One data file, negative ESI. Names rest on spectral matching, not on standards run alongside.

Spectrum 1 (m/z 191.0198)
85.0295	18	C4H5O2-
87.0088	27	C3H3O3-
111.0089	100	C5H3O3- (CH4O4 lost)
129.0194	8	C5H5O4- (CH2O3 lost)
173.0091	7	C6H5O6- (H2O lost)
191.0198	82	precursor
Identity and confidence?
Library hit: Citric acid; C6H8O7; [M-H]-; O=C(O)CC(O)(CC(=O)O)C(=O)O. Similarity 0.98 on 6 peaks.

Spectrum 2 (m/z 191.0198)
57.0347	5	C3H5O-
85.0295	19	C4H5O2-
87.0087	35	C3H3O3-
111.0089	100	C5H3O3- (CH4O4 lost)
129.0193	9	C5H5O4- (CH2O3 lost)
173.0091	6	C6H5O6- (H2O lost)
191.0198	72	precursor
What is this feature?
C6H8O7, seen as [M-H]-. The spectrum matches Citric acid, O=C(O)CC(O)(CC(=O)O)C(=O)O (MSI level 2). Belongs to Organic acids and derivatives > Carboxylic acids and derivatives. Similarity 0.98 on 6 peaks.

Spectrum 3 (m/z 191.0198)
57.0347	4	C3H5O-
85.0295	19	C4H5O2-
87.0088	32	C3H3O3-
111.0089	100	C5H3O3- (CH4O4 lost)
129.0194	9	C5H5O4- (CH2O3 lost)
173.0090	6	C6H5O6- (H2O lost)
191.0198	77	precursor
Annotation?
Putatively Citric acid (C6H8O7, [M-H]-): O=C(O)CC(O)(CC(=O)O)C(=O)O. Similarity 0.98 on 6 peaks.

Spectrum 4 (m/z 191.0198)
57.0346	4	C3H5O-
85.0295	20	C4H5O2-
87.0088	32	C3H3O3-
111.0089	100	C5H3O3- (CH4O4 lost)
129.0192	9	C5H5O4- (CH2O3 lost)
173.0093	7	C6H5O6- (H2O lost)
191.0198	86	precursor
Identity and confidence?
C6H8O7, seen as [M-H]-. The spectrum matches Citric acid, O=C(O)C(O)(CC(=O)O)CC(=O)O (MSI level 2). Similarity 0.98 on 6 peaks.

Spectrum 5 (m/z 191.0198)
85.0294	17	C4H5O2-
87.0087	28	C3H3O3-
111.0088	100	C5H3O3- (CH4O4 lost)
129.0193	7	C5H5O4- (CH2O3 lost)
173.0090	8	C6H5O6- (H2O lost)
191.0196	89	precursor
What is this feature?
Putatively Citric acid (C6H8O7, [M-H]-): OC(CC(=O)O)(CC(=O)O)C(=O)O. Belongs to Organic acids and derivatives > Carboxylic acids and derivatives. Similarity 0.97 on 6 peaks.

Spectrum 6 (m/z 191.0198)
57.0348	4	C3H5O-
85.0296	18	C4H5O2-
87.0089	32	C3H3O3-
111.0090	100	C5H3O3- (CH4O4 lost)
129.0195	8	C5H5O4- (CH2O3 lost)
173.0095	7	C6H5O6- (H2O lost)
191.0200	85	precursor
Annotation?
C6H8O7, seen as [M-H]-. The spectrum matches Citric acid, O=C(O)CC(O)(CC(=O)O)C(=O)O (MSI level 2). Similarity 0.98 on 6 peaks.

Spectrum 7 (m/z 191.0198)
57.0346	4	C3H5O-
85.0295	21	C4H5O2-
87.0088	32	C3H3O3-
111.0089	100	C5H3O3- (CH4O4 lost)
129.0194	7	C5H5O4- (CH2O3 lost)
173.0093	7	C6H5O6- (H2O lost)
191.0199	79	precursor
Annotation?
[M-H]-, C6H8O7, OC(CC(=O)O)(CC(=O)O)C(=O)O, Citric acid [level 2]. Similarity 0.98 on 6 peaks.

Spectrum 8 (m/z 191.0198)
85.0295	20	C4H5O2-
87.0088	31	C3H3O3-
111.0089	100	C5H3O3- (CH4O4 lost)
129.0194	9	C5H5O4- (CH2O3 lost)
173.0093	7	C6H5O6- (H2O lost)
191.0198	82	precursor
Annotation?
[M-H]- of Citric acid (C6H8O7); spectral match. O=C(O)CC(O)(CC(=O)O)C(=O)O. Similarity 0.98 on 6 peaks.

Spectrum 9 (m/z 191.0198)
57.0347	4	C3H5O-
85.0295	20	C4H5O2-
87.0088	32	C3H3O3-
111.0089	100	C5H3O3- (CH4O4 lost)
129.0194	8	C5H5O4- (CH2O3 lost)
173.0093	5	C6H5O6- (H2O lost)
191.0198	80	precursor
Identity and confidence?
Neutral formula C6H8O7 ([M-H]-); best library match Citric acid, SMILES O=C(O)CC(O)(CC(=O)O)C(=O)O. Stereochemistry is not determined. Compound class: Organic acids and derivatives > Carboxylic acids and derivatives. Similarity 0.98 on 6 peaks.

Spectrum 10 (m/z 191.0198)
57.0346	4	C3H5O-
85.0295	20	C4H5O2-
87.0088	29	C3H3O3-
111.0089	100	C5H3O3- (CH4O4 lost)
129.0194	9	C5H5O4- (CH2O3 lost)
173.0092	6	C6H5O6- (H2O lost)
191.0198	81	precursor
Identity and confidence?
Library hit: Citric acid; C6H8O7; [M-H]-; O=C(O)CC(O)(CC(=O)O)C(=O)O. Belongs to Organic acids and derivatives / Carboxylic acids and derivatives. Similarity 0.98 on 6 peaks.

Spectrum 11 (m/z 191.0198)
57.0346	4	C3H5O-
85.0295	20	C4H5O2-
87.0088	35	C3H3O3-
111.0088	100	C5H3O3- (CH4O4 lost)
129.0193	8	C5H5O4- (CH2O3 lost)
173.0091	6	C6H5O6- (H2O lost)
191.0197	81	precursor
Best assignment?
C6H8O7, seen as [M-H]-. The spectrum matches Citric acid, O=C(O)CC(O)(CC(=O)O)C(=O)O (MSI level 2). Regioisomers cannot be ruled out by MS2. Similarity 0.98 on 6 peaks.

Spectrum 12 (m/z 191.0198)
57.0347	4	C3H5O-
85.0295	19	C4H5O2-
87.0088	31	C3H3O3-
111.0089	100	C5H3O3- (CH4O4 lost)
129.0194	8	C5H5O4- (CH2O3 lost)
173.0092	7	C6H5O6- (H2O lost)
191.0198	84	precursor
Identity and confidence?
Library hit: Citric acid; C6H8O7; [M-H]-; O=C(O)CC(O)(CC(=O)O)C(=O)O. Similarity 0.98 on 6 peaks.

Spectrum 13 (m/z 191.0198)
57.0346	4	C3H5O-
85.0295	21	C4H5O2-
87.0088	33	C3H3O3-
111.0089	100	C5H3O3- (CH4O4 lost)
129.0194	7	C5H5O4- (CH2O3 lost)
173.0093	6	C6H5O6- (H2O lost)
191.0198	79	precursor
Best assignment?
Putatively Citric acid (C6H8O7, [M-H]-): O=C(O)CC(O)(CC(=O)O)C(=O)O. Compound class: Organic acids and derivatives / Carboxylic acids and derivatives. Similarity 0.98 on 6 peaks.

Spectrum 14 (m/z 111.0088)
41.0034	2	C2HO- (C3H2O2 lost)
67.0190	19	C4H3O- (CO2 lost)
85.0296	1
111.0089	100	precursor
Annotation?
Ion C5H3O3-, likely [M-H]- of C5H4O3; structure open. (p = 0.99).
Ranked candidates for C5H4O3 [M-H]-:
- 3-Furoic acid, O=C(O)c1ccoc1 (0.32)
- 2-Furoic acid, O=C(O)c1ccco1 (0.08)
- 5-oxo-2H-furan-3-carbaldehyde, O=CC1=CC(=O)OC1 (0.06)
- none of these (0.54)

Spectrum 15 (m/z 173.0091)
85.0294	9	C4H5O2- (C2O4 lost)
89.0244	2	C3H5O3- (C3O3 lost)
93.0207	2
129.0194	33	C5H5O4- (CO2 lost)
133.0142	2
173.0091	100	precursor
Identity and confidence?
Ion C6H5O6-, likely [M-H]- of C6H6O6; structure open. (p = 0.97).
Ranked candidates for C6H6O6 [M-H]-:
- 5-oxooxolane-2,3-dicarboxylic acid, O=C1CC(C(=O)O)C(C(=O)O)O1 (0.22)
- 3-(carboxymethyl)-4-oxooxetane-2-carboxylic acid, O=C(O)CC1C(=O)OC1C(=O)O (0.07)
- none of these (0.71)

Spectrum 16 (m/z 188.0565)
59.0139	52	C2H3O2-
102.0561	100	C4H8NO2- (C3H2O3 lost)
128.0354	90	C5H6NO3- (C2H4O2 lost)
188.0565	67	precursor
What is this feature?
Ion formula C7H10NO5-; adduct and structure open. (p = 1.00).

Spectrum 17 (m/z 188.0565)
59.0139	57	C2H3O2-
102.0561	100	C4H8NO2- (C3H2O3 lost)
128.0354	85	C5H6NO3- (C2H4O2 lost)
188.0566	61	precursor
Identity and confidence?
Ion formula C7H10NO5-; adduct and structure open. Likely class: Carboxylic acids and derivatives. (p = 1.00).

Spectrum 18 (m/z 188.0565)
59.0139	23	C2H3O2- acetate or sugar cross-ring ion
102.0561	32	C4H8NO2- (C3H2O3 lost)
128.0354	55	C5H6NO3- (piece *CC(NC(C)=O)C(=O)O)
144.0666	22	C6H10NO3- (CO2 lost)
170.0458	27	C7H8NO4- (H2O lost)
188.0564	100	precursor
Best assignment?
[M-H]- of N-acetyl-dl-glutamic acid (C7H11NO5); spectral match. CC(=O)NC(CCC(=O)O)C(=O)O. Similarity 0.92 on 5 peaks.

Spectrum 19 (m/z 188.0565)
59.0139	23	C2H3O2- acetate or sugar cross-ring ion
102.0562	33	C4H8NO2- (C3H2O3 lost)
128.0354	54	C5H6NO3- (piece *CC(NC(C)=O)C(=O)O)
144.0668	23	C6H10NO3- (CO2 lost)
170.0459	28	C7H8NO4- (H2O lost)
188.0565	100	precursor
Identity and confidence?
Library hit: N-acetyl-dl-glutamic acid; C7H11NO5; [M-H]-; CC(=O)NC(CCC(=O)O)C(=O)O. Belongs to Organic acids and derivatives / Carboxylic acids and derivatives. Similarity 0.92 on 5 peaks.

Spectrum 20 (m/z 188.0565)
102.0561	32	C4H8NO2- (C3H2O3 lost)
128.0354	50	C5H6NO3- (C2H4O2 lost)
170.0459	27	C7H8NO4- (H2O lost)
188.0565	100	precursor
Annotation?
Ion formula C7H10NO5-; adduct and structure open. (p = 1.00).

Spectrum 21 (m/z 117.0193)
43.9990	6
73.0296	100	C3H5O2- (CO2 lost)
99.0088	9	C4H3O3- (H2O lost)
117.0194	45	precursor
Identity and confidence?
Ion C4H5O4-, likely [M-H]- of C4H6O4; structure open. (p = 0.99).
Ranked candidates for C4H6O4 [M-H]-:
- Succinic acid, O=C(O)CCC(=O)O (0.44)
- CC(O)C(=O)C(=O)O (0.05)
- none of these (0.51)

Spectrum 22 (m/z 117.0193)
43.9990	5
73.0296	85	C3H5O2- (CO2 lost)
99.0089	9	C4H3O3- (H2O lost)
117.0193	100	precursor
Which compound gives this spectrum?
Ion C4H5O4-, likely [M-H]- of C4H6O4; structure open. (p = 0.99).
Ranked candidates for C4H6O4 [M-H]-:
- Succinic acid, O=C(O)CCC(=O)O (0.44)
- CC(O)C(=O)C(=O)O (0.05)
- Methylmalonic acid, CC(C(=O)O)C(=O)O (0.04)
- none of these (0.47)

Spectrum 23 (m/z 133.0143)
71.0139	78	C3H3O2- (CH2O3 lost)
72.9931	31	C2HO3- (C2H4O2 lost)
115.0038	100	C4H3O4- (H2O lost)
133.0145	70	precursor
What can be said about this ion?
Ion formula C4H5O5-; adduct and structure open. (p = 1.00).

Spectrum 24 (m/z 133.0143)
71.0140	74	C3H3O2- (CH2O3 lost)
72.9932	21	C2HO3- (C2H4O2 lost)
115.0039	100	C4H3O4- (H2O lost)
133.0146	74	precursor
Annotation?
Ion formula C4H5O5-; adduct and structure open. (p = 1.00).

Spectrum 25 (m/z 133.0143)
71.0139	75	C3H3O2- (CH2O3 lost)
72.9932	20	C2HO3- (C2H4O2 lost)
115.0038	100	C4H3O4- (H2O lost)
133.0146	77	precursor
What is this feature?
Ion formula C4H5O5-; adduct and structure open. Likely class: Hydroxy acids and derivatives. (p = 1.00).

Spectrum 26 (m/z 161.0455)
57.0347	100	C3H5O-
59.0139	25	C2H3O2-
99.0452	56	C5H7O2- (CH2O3 lost)
101.0244	21	C4H5O3- (C2H4O2 lost)
161.0456	32	precursor
What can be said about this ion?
Ion formula C6H9O5-; adduct and structure open. Likely class: Fatty Acyls. (p = 1.00).

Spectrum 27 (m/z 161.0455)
57.0346	100	C3H5O-
59.0139	27	C2H3O2-
99.0451	62	C5H7O2- (CH2O3 lost)
101.0244	22	C4H5O3- (C2H4O2 lost)
161.0455	36	precursor
What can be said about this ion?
Ion formula C6H9O5-; adduct and structure open. Likely class: Fatty Acyls. (p = 1.00).

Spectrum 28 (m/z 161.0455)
57.0346	100	C3H5O-
59.0139	25	C2H3O2-
99.0451	56	C5H7O2- (CH2O3 lost)
101.0244	21	C4H5O3- (C2H4O2 lost)
161.0455	34	precursor
Which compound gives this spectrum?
Ion formula C6H9O5-; adduct and structure open. Likely class: Fatty Acyls. (p = 1.00).

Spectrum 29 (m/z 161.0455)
57.0346	100	C3H5O-
59.0139	26	C2H3O2-
99.0451	58	C5H7O2- (CH2O3 lost)
101.0244	21	C4H5O3- (C2H4O2 lost)
161.0452	32	precursor
Identity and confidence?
Ion formula C6H9O5-; adduct and structure open. Likely class: Fatty Acyls. (p = 1.00).
